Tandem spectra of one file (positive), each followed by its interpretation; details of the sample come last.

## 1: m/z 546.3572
data = [(184.0739, 100, "C5H15NO4P+"), (104.1071, 26, "C5H14NO+"), (86.0966, 14, "C5H12N+"), (185.0773, 6), (125.0002, 6, "C2H6O4P+")]
Result: [M+H]+ of LPC 20:3, C28H52NO7P (rule-based lipid annotation). Retention 305 s.

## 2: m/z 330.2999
data = [(74.0603, 100, "C3H8NO+"), (60.0449, 10, "C2H6NO+"), (267.1743, 10), (95.0856, 9, "C7H11+"), (203.1073, 9), (57.0704, 6, "C4H9+"), (109.1015, 6, "C8H13+"), (71.0859, 6, "C5H11+"), (330.3004, 6, "C19H40NO3+ precursor"), (81.0701, 5, "C6H9+"), (285.1854, 5), (187.1124, 5), (313.1802, 5), (97.1014, 5, "C7H13+"), (83.0857, 4, "C6H11+")]
Result: The ion is C19H40NO3+. (p = 1.00). Retention 305 s.

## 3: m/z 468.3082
data = [(327.2895, 100, "C20H39O3+ (loss of C2H8NO4P)"), (62.0605, 31, "C2H8NO+"), (328.2928, 24), (155.0106, 19, "C3H8O5P+"), (57.0704, 17, "C4H9+"), (85.0285, 15, "C4H5O2+"), (71.0858, 14, "C5H11+"), (95.0856, 13, "C7H11+"), (81.0700, 10, "C6H9+"), (314.2772, 10), (296.2948, 10, "C19H38NO+ (loss of C3H9O6P)"), (85.1013, 10, "C6H13+"), (313.2739, 8, "C19H37O3+ (loss of C3H10NO4P)"), (109.1014, 8, "C8H13+"), (83.0857, 6, "C6H11+"), (97.1013, 6, "C7H13+"), (98.9843, 6, "H4O4P+"), (104.1071, 5, "C5H14NO+"), (184.0738, 5, "C5H15NO4P+"), (67.0546, 5, "C5H7+"), (69.0702, 5, "C5H9+")]
Result: The ion is C22H47NO7P+. (p = 1.00). Retention 313 s.

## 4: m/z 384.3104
data = [(120.0659, 100, "C4H10NO3+"), (102.0551, 39, "C4H8NO2+"), (74.0603, 38, "C3H8NO+"), (150.0586, 13), (56.0500, 12, "C3H6N+"), (95.0856, 9, "C7H11+"), (81.0700, 9, "C6H9+"), (104.0530, 8), (109.1014, 7, "C8H13+"), (85.0285, 6, "C4H5O2+"), (69.0702, 6, "C5H9+"), (121.1015, 6, "C9H13+"), (135.1172, 5, "C10H15+"), (83.0857, 5, "C6H11+"), (133.0323, 5), (149.1328, 4, "C11H17+")]
Result: The ion is C22H42NO4+. (p = 1.00). Retention 331 s.

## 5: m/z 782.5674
data = [(146.9820, 100, "C2H5NaO4P+"), (86.0965, 45, "C5H12N+"), (184.0738, 20), (95.0855, 9, "C7H11+"), (599.5011, 8, "C37H68NaO4+ (loss of C5H14NO4P)"), (81.0700, 7, "C6H9+"), (57.0703, 6, "C4H9+"), (83.0856, 6, "C6H11+"), (71.0858, 6, "C5H11+"), (69.0702, 6, "C5H9+"), (109.1014, 5, "C8H13+"), (67.0545, 5, "C5H7+")]
Result: [M+Na]+ of PC 34:1, C42H82NO8P. (p = 0.93). Retention 336 s.

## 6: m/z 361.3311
data = [(89.0598, 100), (57.0704, 95, "C4H9+"), (71.0858, 83, "C5H11+"), (85.1013, 56, "C6H13+"), (101.0599, 41, "C5H9O2+"), (57.0340, 27, "C3H5O+"), (149.0236, 27), (119.0706, 25, "C5H11O3+"), (137.0813, 24, "C5H13O4+"), (69.0702, 16, "C5H9+"), (97.1013, 16, "C7H13+"), (151.0967, 16, "C6H15O4+"), (75.0443, 15, "C3H7O2+"), (95.0857, 15, "C7H11+"), (119.0859, 15, "C9H11+"), (81.0700, 14, "C6H9+"), (83.0857, 14, "C6H11+"), (91.0543, 13, "C7H7+"), (59.0496, 12, "C3H7O+"), (109.1015, 12, "C8H13+"), (73.0651, 10, "C4H9O+"), (93.0700, 9, "C7H9+"), (107.0857, 8, "C8H11+"), (133.0863, 8), (72.0892, 8), (111.1171, 7, "C8H15+"), (121.1014, 7, "C9H13+"), (79.0545, 7, "C6H7+")]
Result: The ion is C21H45O4+. (p = 0.99). Retention 348 s.

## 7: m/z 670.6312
data = [(60.0448, 100, "C2H6NO+"), (282.2792, 65, "C18H36NO+"), (264.2687, 44, "C18H34N+"), (300.2899, 18, "C18H38NO2+"), (652.6234, 17, "C41H82NO4+ (loss of H2O)"), (81.0701, 16, "C6H9+"), (283.2828, 15), (57.0704, 13, "C4H9+"), (95.0856, 13, "C7H11+"), (86.0601, 12, "C4H8NO+"), (265.2527, 12, "C18H33O+"), (69.0702, 12, "C5H9+"), (71.0858, 11, "C5H11+"), (265.2721, 11), (97.1014, 9, "C7H13+"), (93.0699, 8, "C7H9+"), (83.0857, 8, "C6H11+"), (252.2683, 8, "C17H34N+"), (653.6266, 8), (59.0496, 7, "C3H7O+"), (67.0546, 7, "C5H7+"), (121.1015, 7, "C9H13+"), (109.1014, 7, "C8H13+"), (270.2794, 7, "C17H36NO+"), (85.1014, 6, "C6H13+"), (89.0598, 6), (135.1170, 5, "C10H15+"), (70.0655, 5, "C4H8N+")]
Result: Ion C41H84NO5+, likely [M+H]+ of C41H83NO5; structure open. (p = 0.99). Retention 354 s.

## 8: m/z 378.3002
data = [(378.3004, 100, "C23H40NO3+ precursor"), (198.1495, 42, "C11H20NO2+ (loss of C12H20O)"), (126.1280, 42, "C8H16N+"), (81.0701, 41, "C6H9+"), (89.0598, 41), (70.0655, 40, "C4H8N+"), (67.0546, 39, "C5H7+"), (93.0699, 37, "C7H9+"), (95.0856, 36, "C7H11+"), (94.0652, 32, "C6H8N+"), (106.0654, 31, "C7H8N+"), (57.0703, 28, "C4H9+"), (69.0703, 28, "C5H9+"), (238.1804, 26, "C14H24NO2+ (loss of C9H16O)"), (278.2115, 26, "C17H28NO2+ (loss of C6H12O)"), (166.1592, 26, "C11H20N+"), (109.1014, 25, "C8H13+"), (71.0858, 22, "C5H11+"), (105.0700, 21, "C8H9+"), (107.0857, 21, "C8H11+"), (151.0967, 21), (121.1013, 20, "C9H13+"), (206.1907, 19, "C14H24N+ (loss of C9H16O3)"), (360.2906, 16, "C23H38NO2+ (loss of H2O)"), (83.0857, 16, "C6H11+"), (55.0547, 16, "C4H7+"), (133.1016, 16, "C10H13+"), (131.0859, 15, "C10H11+")]
Result: The ion is C23H40NO3+. (p = 0.99). Retention 356 s.

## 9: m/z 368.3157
data = [(168.1748, 100, "C11H22N+"), (368.3162, 90, "C22H42NO3+ precursor"), (226.1802, 84, "C13H24NO2+ (loss of C9H18O)"), (70.0654, 71, "C4H8N+"), (95.0856, 67, "C7H11+"), (81.0701, 66, "C6H9+"), (309.2789, 30, "C20H37O2+ (loss of C2H5NO)"), (69.0702, 30, "C5H9+"), (58.0292, 28, "C2H4NO+"), (208.1700, 28, "C13H22NO+ (loss of C9H20O2)"), (109.1014, 27, "C8H13+"), (67.0546, 27, "C5H7+"), (140.1439, 23, "C9H18N+"), (147.1171, 23, "C11H15+"), (254.2114, 23, "C15H28NO2+ (loss of C7H14O)"), (86.0965, 23, "C5H12N+"), (311.2941, 22, "C20H39O2+ (loss of C2H3NO)"), (198.1494, 22, "C11H20NO2+ (loss of C11H22O)"), (83.0857, 18, "C6H11+"), (135.1173, 17, "C10H15+"), (196.2064, 16, "C13H26N+ (loss of C9H16O3)"), (123.1171, 16, "C9H15+"), (97.1014, 16, "C7H13+"), (161.1325, 15, "C12H17+"), (71.0858, 14, "C5H11+"), (107.0856, 14, "C8H11+"), (169.1779, 14), (55.0547, 14, "C4H7+")]
Result: Ion formula probably C22H42NO3+. (p = 0.89). Retention 358 s.

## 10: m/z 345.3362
data = [(75.0443, 100, "C3H7O2+"), (57.0340, 89, "C3H5O+"), (93.0547, 79, "C3H9O3+"), (57.0704, 54, "C4H9+"), (71.0858, 52, "C5H11+"), (85.1013, 34, "C6H13+"), (83.0857, 9, "C6H11+"), (81.0700, 6, "C6H9+")]
Result: [M+H]+ of MG O-18:0, C21H44O3; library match, given at the level the spectrum supports. Retention 362 s.

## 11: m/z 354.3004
data = [(212.1650, 100, "C12H22NO2+ (loss of C9H18O)"), (168.1749, 87, "C11H22N+ (loss of C10H18O3)"), (70.0654, 66, "C4H8N+"), (240.1960, 59, "C14H26NO2+ (loss of C7H14O)"), (354.3005, 58, "C21H40NO3+ precursor"), (140.1439, 51, "C9H18N+"), (81.0701, 34, "C6H9+"), (95.0856, 29, "C7H11+"), (103.0755, 18, "C5H11O2+"), (180.1386, 18, "C11H18NO+ (loss of C10H22O2)"), (67.0546, 14, "C5H7+"), (84.0445, 13, "C4H6NO+"), (109.1015, 13, "C8H13+"), (69.0702, 12, "C5H9+"), (213.1684, 12), (208.1700, 12, "C13H22NO+ (loss of C8H18O2)"), (169.1782, 10), (241.1992, 10), (58.0292, 9, "C2H4NO+"), (83.0857, 8, "C6H11+"), (58.0656, 7, "C3H8N+"), (121.1015, 7, "C9H13+"), (135.1172, 7, "C10H15+"), (123.1171, 6, "C9H15+"), (55.0547, 6, "C4H7+"), (141.1471, 5), (93.0700, 5, "C7H9+"), (336.2900, 5, "C21H38NO2+ (loss of H2O)")]
Result: The ion is C21H40NO3+. (p = 0.97). Retention 365 s.

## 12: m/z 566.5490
data = [(284.2950, 100, "C18H38NO+"), (548.5419, 96, "C36H70NO2+ (loss of H2O)"), (266.2843, 66, "C18H36N+"), (60.0448, 59, "C2H6NO+"), (282.2793, 59, "C18H36NO+"), (549.5452, 44), (95.0856, 42, "C7H11+"), (310.3108, 37, "C20H40NO+"), (81.0700, 35, "C6H9+"), (283.2825, 28), (83.0857, 25, "C6H11+"), (97.1013, 24, "C7H13+"), (69.0702, 24, "C5H9+"), (311.3138, 24), (109.1014, 22, "C8H13+"), (67.0546, 21, "C5H7+"), (285.2982, 19), (302.3053, 17, "C18H40NO2+"), (267.2877, 15), (70.0654, 15, "C4H8N+"), (281.2951, 13), (57.0704, 12, "C4H9+"), (309.3264, 11), (299.3059, 10), (55.0547, 10, "C4H7+"), (250.2531, 10, "C17H32N+"), (254.2843, 10, "C17H36N+"), (71.0858, 9, "C5H11+")]
Result: Ion C36H72NO3+, likely [M+H]+ of C36H71NO3; structure open. (p = 0.99). Retention 371 s.

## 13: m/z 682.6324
data = [(282.2791, 100, "C18H36NO+"), (60.0448, 98, "C2H6NO+"), (264.2686, 57, "C18H34N+"), (300.2896, 26, "C18H38NO2+"), (664.6240, 23, "C42H82NO4+ (loss of H2O)"), (95.0856, 21, "C7H11+"), (283.2825, 18), (81.0700, 17, "C6H9+"), (265.2528, 14, "C18H33O+"), (86.0601, 13, "C4H8NO+"), (109.1014, 13, "C8H13+"), (83.0856, 12, "C6H11+"), (252.2686, 12, "C17H34N+"), (57.0704, 11, "C4H9+"), (97.1012, 11, "C7H13+"), (67.0546, 11, "C5H7+"), (69.0702, 10, "C5H9+"), (665.6259, 10), (270.2788, 10, "C17H36NO+"), (71.0858, 9, "C5H11+"), (265.2720, 9), (56.0500, 8, "C3H6N+"), (85.1013, 7, "C6H13+"), (93.0699, 7, "C7H9+"), (59.0496, 6, "C3H7O+"), (121.1014, 6, "C9H13+"), (250.2531, 6, "C17H32N+"), (111.1170, 6, "C8H15+")]
Result: The ion is C42H84NO5+. Likely class: Sphingolipids. (p = 0.98). Retention 375 s.

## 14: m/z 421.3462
data = [(217.1588, 100, "C15H21O+"), (173.1329, 36, "C13H17+"), (95.0856, 18, "C7H11+"), (175.1486, 17, "C13H19+"), (421.3465, 17, "C30H45O+ precursor"), (218.1622, 16), (121.1016, 13, "C9H13+"), (191.1797, 11, "C14H23+"), (109.1014, 10, "C8H13+"), (159.1169, 10, "C12H15+"), (107.0858, 9, "C8H11+"), (89.0597, 8), (119.0857, 7, "C9H11+"), (161.1328, 7, "C12H17+"), (199.1490, 7, "C15H19+"), (81.0700, 7, "C6H9+"), (133.1015, 7, "C10H13+"), (135.1172, 5, "C10H15+"), (184.0738, 5), (123.1171, 5, "C9H15+"), (189.1644, 5, "C14H21+"), (149.0964, 5, "C10H13O+"), (71.0858, 4, "C5H11+")]
Result: The ion is C30H45O+. (p = 0.98). Retention 376 s.

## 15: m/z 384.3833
data = [(62.0605, 100, "C2H8NO+"), (384.3838, 17, "C24H50NO2+ precursor"), (367.3572, 10, "C24H47O2+ (loss of NH3)"), (57.0704, 7, "C4H9+"), (71.0858, 5, "C5H11+"), (95.0856, 5, "C7H11+"), (83.0857, 5, "C6H11+")]
Result: Level 3: NAE 22:0 | C24H49NO2 | [M+H]+. The spectrum gives chain length, not branching or attachment site. Retention 380 s.

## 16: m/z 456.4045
data = [(456.4049, 100, "C27H54NO4+ precursor"), (70.0654, 37, "C4H8N+"), (140.1439, 36, "C9H18N+"), (314.2690, 35, "C18H36NO3+ (loss of C9H18O)"), (168.1749, 33, "C11H22N+"), (81.0701, 32, "C6H9+"), (95.0856, 28, "C7H11+"), (342.3003, 28, "C20H40NO3+ (loss of C7H14O)"), (67.0546, 19, "C5H7+"), (438.3941, 17, "C27H52NO3+ (loss of H2O)"), (69.0702, 16, "C5H9+"), (109.1014, 15, "C8H13+"), (83.0857, 13, "C6H11+"), (85.0285, 12, "C4H5O2+"), (97.1013, 11, "C7H13+"), (123.1171, 10, "C9H15+"), (55.0547, 9, "C4H7+"), (75.0443, 7, "C3H7O2+"), (250.2529, 7, "C17H32N+"), (343.3031, 7), (121.1015, 6, "C9H13+"), (222.2214, 6, "C15H28N+"), (57.0340, 6, "C3H5O+"), (347.3311, 6, "C24H43O+ (loss of C3H11NO3)"), (57.0703, 6, "C4H9+"), (315.2725, 5), (107.0857, 5, "C8H11+"), (71.0858, 5, "C5H11+")]
Result: Ion formula probably C27H54NO4+. (p = 0.69). Retention 381 s.

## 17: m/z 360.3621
data = [(360.3625, 100, "C25H46N+ precursor"), (91.0543, 53, "C7H7+"), (268.3000, 26, "C18H38N+ (loss of C7H8)"), (58.0656, 22, "C3H8N+"), (119.0859, 7, "C9H11+"), (269.3035, 5), (92.0576, 3)]
Result: Cetalkonium, CCCCCCCCCCCCCCCC[N+](C)(C)Cc1ccccc1 or a close isomer (C25H46N, [M]+). (p = 0.95). Retention 381 s.
Possible structures for C25H46N [M]+ (probability): 0.95 Cetalkonium, CCCCCCCCCCCCCCCC[N+](C)(C)Cc1ccccc1; 0.05 other

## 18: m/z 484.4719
data = [(466.4617, 100, "C30H60NO2+ (loss of H2O)"), (256.2635, 51, "C16H34NO+"), (228.2322, 41, "C14H30NO+"), (467.4653, 40), (60.0448, 36, "C2H6NO+"), (95.0855, 36, "C7H11+"), (81.0700, 26, "C6H9+"), (238.2530, 22, "C16H32N+"), (109.1014, 20, "C8H13+"), (200.2014, 20, "C12H26NO+"), (284.2947, 17, "C18H38NO+"), (69.0702, 17, "C5H9+"), (84.0808, 15, "C5H10N+"), (67.0546, 15, "C5H7+"), (70.0654, 14, "C4H8N+"), (83.0856, 12, "C6H11+"), (266.2840, 10, "C18H36N+"), (85.0285, 10, "C4H5O2+"), (448.4510, 10, "C30H58NO+ (loss of 2 H2O)"), (57.0704, 9, "C4H9+"), (257.2671, 9), (123.1170, 8, "C9H15+"), (152.1435, 8, "C10H18N+"), (135.1172, 8, "C10H15+"), (97.1012, 8, "C7H13+"), (191.1798, 8, "C14H23+"), (274.2738, 8, "C16H36NO2+"), (210.2219, 7, "C14H28N+")]
Result: Ion C30H62NO3+, likely [M+H]+ of C30H61NO3; structure open. Likely class: Sphingolipids. (p = 1.00). Retention 395 s.

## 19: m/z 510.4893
data = [(492.4776, 100, "C32H62NO2+ (loss of H2O)"), (256.2635, 71, "C16H34NO+"), (238.2530, 43, "C16H32N+"), (493.4809, 42), (60.0448, 41, "C2H6NO+"), (95.0856, 30, "C7H11+"), (81.0700, 26, "C6H9+"), (69.0702, 18, "C5H9+"), (83.0856, 18, "C6H11+"), (67.0546, 17, "C5H7+"), (109.1014, 15, "C8H13+"), (254.2845, 13, "C17H36N+"), (97.1013, 13, "C7H13+"), (254.2478, 13, "C16H32NO+"), (274.2742, 13, "C16H36NO2+"), (257.2669, 13), (70.0654, 12, "C4H8N+"), (57.0703, 10, "C4H9+"), (55.0547, 10, "C4H7+"), (239.2561, 9), (228.2321, 8, "C14H30NO+"), (282.2789, 8, "C18H36NO+"), (104.1071, 8, "C5H14NO+"), (237.2404, 8), (85.0285, 7, "C4H5O2+"), (474.4675, 7, "C32H60NO+ (loss of 2 H2O)"), (226.2530, 7, "C15H32N+"), (123.1171, 7, "C9H15+")]
Result: The ion is C32H64NO3+. (p = 1.00). Retention 395 s.

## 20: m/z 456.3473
data = [(456.3477, 100, "C29H46NO3+ precursor"), (69.0702, 48, "C5H9+"), (81.0700, 48, "C6H9+"), (95.0856, 45, "C7H11+"), (159.1169, 35, "C12H15+"), (109.1014, 34, "C8H13+"), (440.3524, 31), (74.0239, 27, "C2H4NO2+"), (133.1016, 26, "C10H13+"), (107.0857, 25, "C8H11+"), (135.1173, 25, "C10H15+"), (121.1015, 25, "C9H13+"), (145.1015, 23, "C11H13+"), (85.0285, 21, "C4H5O2+"), (147.1171, 20, "C11H15+"), (93.0700, 20, "C7H9+"), (161.1325, 19, "C12H17+"), (84.0809, 18, "C5H10N+"), (184.1335, 18, "C10H18NO2+"), (131.0860, 17, "C10H11+"), (126.0915, 16, "C7H12NO+"), (213.1644, 16, "C16H21+"), (123.1171, 16, "C9H15+"), (67.0545, 15, "C5H7+"), (149.1327, 15, "C11H17+"), (438.3368, 15, "C29H44NO2+ (loss of H2O)"), (110.0966, 15, "C7H12N+"), (173.1331, 14, "C13H17+")]
Result: The ion is C29H46NO3+. (p = 0.97). Retention 399 s.

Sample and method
Organism: Mus musculus
MS platform: Q-Exactive
Material: feces
Title: assorted dataset
Tags: hypoxia atherosclerosis sleep apnea
Accession: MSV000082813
